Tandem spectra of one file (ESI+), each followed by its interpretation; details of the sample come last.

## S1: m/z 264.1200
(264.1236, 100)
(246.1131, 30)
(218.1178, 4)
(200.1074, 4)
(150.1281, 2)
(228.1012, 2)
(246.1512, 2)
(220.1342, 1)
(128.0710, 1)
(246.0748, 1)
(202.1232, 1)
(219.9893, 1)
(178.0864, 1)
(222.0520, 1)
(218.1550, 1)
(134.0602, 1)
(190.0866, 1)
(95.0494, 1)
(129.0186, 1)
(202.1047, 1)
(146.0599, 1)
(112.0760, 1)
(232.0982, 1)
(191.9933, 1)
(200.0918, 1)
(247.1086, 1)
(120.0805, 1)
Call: Unassigned. Eluted at 2.2 min.

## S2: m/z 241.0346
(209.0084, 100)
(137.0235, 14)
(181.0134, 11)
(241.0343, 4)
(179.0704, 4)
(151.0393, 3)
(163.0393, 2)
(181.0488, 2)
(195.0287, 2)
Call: Ion C10H9O7+, likely [M+H]+ of C10H8O7; structure open. Eluted at 2.2 min.

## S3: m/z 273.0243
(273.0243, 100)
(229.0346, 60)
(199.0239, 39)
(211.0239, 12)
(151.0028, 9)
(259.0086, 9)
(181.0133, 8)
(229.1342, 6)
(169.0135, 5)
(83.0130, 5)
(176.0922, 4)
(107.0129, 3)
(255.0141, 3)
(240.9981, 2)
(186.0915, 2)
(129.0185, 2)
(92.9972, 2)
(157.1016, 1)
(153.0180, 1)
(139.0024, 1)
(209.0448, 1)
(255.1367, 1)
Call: Ion formula probably C10H9O9+. Eluted at 2.3 min.

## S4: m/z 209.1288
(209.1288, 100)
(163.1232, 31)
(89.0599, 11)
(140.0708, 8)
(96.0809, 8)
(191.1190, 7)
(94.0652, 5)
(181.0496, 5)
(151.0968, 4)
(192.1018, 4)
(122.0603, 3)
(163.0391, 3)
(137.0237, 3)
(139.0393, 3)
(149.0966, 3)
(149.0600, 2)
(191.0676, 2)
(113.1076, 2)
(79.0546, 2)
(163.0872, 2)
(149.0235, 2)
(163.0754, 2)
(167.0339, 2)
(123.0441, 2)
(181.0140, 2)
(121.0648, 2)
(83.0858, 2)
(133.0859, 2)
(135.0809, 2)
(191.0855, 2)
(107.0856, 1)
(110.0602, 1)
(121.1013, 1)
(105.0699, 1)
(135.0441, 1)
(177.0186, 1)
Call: The ion is C11H17N2O2+. Eluted at 2.4 min.

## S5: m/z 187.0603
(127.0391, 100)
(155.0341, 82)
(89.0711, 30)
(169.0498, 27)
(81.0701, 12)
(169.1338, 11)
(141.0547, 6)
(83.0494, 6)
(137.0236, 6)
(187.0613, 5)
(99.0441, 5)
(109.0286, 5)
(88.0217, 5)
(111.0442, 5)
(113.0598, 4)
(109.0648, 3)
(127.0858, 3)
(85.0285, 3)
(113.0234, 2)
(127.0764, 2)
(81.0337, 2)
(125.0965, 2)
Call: Ion C8H11O5+, likely [M+H]+ of C8H10O5; structure open. Eluted at 2.4 min.
Candidates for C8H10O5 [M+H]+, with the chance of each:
- 5,6-dimethoxybenzene-1,2,4-triol, COc1c(O)cc(O)c(O)c1OC (0.08)
- 3,6-dimethoxybenzene-1,2,4-triol, COc1cc(O)c(OC)c(O)c1O (in silico) (0.07)
- 2,4-dimethoxybenzene-1,3,5-triol, COc1c(O)cc(O)c(OC)c1O (0.04)
- 4R-Talactone B, COC(=O)CC1=C(O)C(=O)OC1C (0.04)
- something else (0.77)

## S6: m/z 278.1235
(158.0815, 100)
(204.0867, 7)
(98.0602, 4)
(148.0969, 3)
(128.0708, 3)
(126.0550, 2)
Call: Ion C11H20NO7+, likely [M+H]+ of C11H19NO7; structure open. Class: Carboxylic acids and derivatives. Eluted at 2.5 min.

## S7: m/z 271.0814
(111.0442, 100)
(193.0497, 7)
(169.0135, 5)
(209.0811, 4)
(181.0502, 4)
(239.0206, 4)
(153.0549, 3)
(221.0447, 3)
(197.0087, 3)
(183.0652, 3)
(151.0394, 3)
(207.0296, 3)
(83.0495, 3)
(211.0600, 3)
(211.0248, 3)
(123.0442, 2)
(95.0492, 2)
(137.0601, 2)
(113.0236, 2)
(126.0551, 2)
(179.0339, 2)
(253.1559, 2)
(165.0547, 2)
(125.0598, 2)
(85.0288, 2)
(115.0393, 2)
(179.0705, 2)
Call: Ion C12H15O7+, likely [M+H]+ of C12H14O7; structure open. Eluted at 2.5 min.

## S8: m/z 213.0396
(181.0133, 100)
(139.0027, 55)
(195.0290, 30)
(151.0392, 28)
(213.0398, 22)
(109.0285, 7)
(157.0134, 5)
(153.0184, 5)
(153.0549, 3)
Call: The ion is C9H9O6+. Eluted at 2.5 min.

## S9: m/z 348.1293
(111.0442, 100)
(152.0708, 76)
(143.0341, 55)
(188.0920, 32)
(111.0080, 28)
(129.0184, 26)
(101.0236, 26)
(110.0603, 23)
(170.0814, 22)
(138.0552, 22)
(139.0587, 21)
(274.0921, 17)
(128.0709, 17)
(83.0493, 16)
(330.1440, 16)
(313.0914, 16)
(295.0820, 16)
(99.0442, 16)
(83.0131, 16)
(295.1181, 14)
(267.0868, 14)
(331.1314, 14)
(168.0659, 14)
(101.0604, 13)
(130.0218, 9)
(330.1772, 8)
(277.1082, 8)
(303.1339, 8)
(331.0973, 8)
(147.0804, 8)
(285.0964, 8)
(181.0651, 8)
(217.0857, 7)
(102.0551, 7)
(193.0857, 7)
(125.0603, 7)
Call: Ion formula probably C14H22NO9+. Eluted at 2.6 min.

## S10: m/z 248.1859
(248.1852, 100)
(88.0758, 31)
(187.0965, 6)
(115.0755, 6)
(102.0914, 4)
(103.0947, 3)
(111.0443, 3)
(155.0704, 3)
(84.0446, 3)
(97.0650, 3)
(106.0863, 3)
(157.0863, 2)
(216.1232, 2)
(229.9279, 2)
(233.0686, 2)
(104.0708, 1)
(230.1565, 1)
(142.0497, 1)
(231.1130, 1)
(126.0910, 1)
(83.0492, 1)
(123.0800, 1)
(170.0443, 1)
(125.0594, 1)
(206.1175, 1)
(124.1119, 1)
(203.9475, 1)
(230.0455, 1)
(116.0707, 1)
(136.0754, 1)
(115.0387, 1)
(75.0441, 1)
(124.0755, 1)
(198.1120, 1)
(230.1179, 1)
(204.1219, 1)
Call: The ion is C12H26NO4+. Eluted at 2.7 min.

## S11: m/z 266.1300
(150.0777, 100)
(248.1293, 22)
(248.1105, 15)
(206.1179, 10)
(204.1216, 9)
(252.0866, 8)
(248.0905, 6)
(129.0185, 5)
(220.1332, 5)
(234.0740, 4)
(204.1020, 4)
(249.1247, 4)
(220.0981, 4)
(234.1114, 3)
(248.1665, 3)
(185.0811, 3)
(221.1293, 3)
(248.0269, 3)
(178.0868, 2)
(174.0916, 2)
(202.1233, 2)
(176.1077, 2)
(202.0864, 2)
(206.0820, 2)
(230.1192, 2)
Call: No confident match or formula. Eluted at 2.7 min.

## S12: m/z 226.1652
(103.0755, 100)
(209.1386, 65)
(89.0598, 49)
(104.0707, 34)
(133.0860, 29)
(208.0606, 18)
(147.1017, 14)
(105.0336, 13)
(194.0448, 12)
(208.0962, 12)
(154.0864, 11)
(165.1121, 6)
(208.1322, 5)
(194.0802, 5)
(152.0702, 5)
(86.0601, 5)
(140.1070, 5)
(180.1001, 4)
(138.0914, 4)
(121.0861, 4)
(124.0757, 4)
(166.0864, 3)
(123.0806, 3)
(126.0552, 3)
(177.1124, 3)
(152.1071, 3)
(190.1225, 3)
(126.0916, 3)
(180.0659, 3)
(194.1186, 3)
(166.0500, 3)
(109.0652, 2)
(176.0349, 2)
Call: The ion is C9H24NO5+. Class: Organooxygen compounds. Eluted at 2.8 min.

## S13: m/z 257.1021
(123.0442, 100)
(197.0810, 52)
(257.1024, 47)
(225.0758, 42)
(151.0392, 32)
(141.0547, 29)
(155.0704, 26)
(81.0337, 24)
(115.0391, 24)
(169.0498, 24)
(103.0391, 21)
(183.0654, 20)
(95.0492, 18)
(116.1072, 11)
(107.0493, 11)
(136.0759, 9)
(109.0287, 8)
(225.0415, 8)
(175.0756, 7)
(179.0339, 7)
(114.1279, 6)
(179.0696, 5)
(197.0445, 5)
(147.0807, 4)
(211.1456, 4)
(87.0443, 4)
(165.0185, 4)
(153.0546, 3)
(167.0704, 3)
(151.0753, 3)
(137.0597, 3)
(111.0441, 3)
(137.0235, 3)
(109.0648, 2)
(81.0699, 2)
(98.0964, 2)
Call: The ion is C12H17O6+. Eluted at 2.8 min.

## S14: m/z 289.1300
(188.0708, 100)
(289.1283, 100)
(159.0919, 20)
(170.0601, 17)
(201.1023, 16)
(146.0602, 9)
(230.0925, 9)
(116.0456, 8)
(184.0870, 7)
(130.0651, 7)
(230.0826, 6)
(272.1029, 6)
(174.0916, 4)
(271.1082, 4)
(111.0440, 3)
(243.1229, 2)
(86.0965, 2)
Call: Ion C14H17N4O3+, likely [M+H]+ of C14H16N4O3; structure open. Eluted at 2.8 min.

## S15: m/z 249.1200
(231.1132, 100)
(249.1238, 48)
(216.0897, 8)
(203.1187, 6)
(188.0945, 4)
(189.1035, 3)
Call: No annotation. Eluted at 2.9 min.

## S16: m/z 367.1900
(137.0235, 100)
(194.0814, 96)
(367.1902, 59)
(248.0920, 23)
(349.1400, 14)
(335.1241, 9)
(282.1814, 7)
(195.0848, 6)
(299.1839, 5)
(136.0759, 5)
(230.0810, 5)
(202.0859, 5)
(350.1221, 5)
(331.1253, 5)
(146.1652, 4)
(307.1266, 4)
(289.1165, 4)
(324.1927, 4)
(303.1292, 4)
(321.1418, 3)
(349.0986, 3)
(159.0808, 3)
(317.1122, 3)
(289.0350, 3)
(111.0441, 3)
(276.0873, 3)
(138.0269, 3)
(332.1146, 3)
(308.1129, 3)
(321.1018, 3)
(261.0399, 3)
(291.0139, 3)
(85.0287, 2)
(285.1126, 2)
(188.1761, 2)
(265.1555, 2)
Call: No confident match or formula. Eluted at 2.9 min.

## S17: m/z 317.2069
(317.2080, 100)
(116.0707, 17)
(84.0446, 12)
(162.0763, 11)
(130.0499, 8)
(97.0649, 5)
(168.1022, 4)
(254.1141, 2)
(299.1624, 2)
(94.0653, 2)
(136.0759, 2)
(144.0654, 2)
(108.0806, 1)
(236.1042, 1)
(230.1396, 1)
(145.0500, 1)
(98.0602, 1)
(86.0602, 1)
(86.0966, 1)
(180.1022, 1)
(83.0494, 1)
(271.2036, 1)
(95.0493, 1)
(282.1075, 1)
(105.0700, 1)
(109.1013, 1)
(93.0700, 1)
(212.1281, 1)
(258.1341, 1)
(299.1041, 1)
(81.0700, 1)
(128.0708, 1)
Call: The ion is C15H29N2O5+. Eluted at 2.9 min.

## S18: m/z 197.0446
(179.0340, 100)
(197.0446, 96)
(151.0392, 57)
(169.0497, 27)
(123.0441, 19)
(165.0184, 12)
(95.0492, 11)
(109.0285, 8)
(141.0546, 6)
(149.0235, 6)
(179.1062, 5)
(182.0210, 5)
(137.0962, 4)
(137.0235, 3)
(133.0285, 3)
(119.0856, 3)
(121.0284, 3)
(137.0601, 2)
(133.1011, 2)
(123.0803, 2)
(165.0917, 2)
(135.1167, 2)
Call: Ion C9H9O5+, likely [M+H]+ of C9H8O5; structure open. Eluted at 3.0 min.

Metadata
Source given for the study: environmental samples
MS platform: Q Exactive
Material: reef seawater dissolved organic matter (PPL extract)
Extract: solid-phase extraction (PPL)
Setting: coral reef, Moorea
Data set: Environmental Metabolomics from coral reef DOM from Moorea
